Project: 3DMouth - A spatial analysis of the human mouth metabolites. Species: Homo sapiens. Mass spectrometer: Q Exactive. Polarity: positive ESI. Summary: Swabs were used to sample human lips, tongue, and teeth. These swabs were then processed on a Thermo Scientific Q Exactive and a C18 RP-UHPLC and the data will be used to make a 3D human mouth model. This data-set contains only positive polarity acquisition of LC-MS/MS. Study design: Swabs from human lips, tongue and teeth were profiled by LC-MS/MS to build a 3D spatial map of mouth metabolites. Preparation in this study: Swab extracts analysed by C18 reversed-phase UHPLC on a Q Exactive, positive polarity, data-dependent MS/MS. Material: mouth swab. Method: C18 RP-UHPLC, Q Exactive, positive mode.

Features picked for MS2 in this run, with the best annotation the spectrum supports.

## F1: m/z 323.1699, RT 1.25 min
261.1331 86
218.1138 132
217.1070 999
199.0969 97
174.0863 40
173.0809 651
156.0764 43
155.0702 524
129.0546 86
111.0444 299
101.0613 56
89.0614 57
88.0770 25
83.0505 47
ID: Composition C14H27O8+; not identified further. Class: Fatty Acyls.
Fragment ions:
- 83.0505 = C5H7O+
- 89.0614 = C4H9O2+
- 101.0613 = C5H9O2+
- 111.0444 = C6H7O2+
- 129.0546 = C6H9O3+
- 261.1331 = C12H21O6+

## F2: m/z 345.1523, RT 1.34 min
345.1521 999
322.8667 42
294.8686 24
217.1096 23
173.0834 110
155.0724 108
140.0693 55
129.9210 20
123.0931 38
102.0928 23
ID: Composition C14H26NaO8+; not identified further. This ion alone may not settle the call.

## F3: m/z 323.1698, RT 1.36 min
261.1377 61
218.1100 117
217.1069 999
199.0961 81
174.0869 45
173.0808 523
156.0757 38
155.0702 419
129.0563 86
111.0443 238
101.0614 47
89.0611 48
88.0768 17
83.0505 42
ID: Composition C14H27O8+; not identified further. Class: Fatty Acyls.
Fragment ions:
- 83.0505 = C5H7O+
- 89.0611 = C4H9O2+
- 101.0614 = C5H9O2+
- 111.0443 = C6H7O2+
- 129.0563 = C6H9O3+
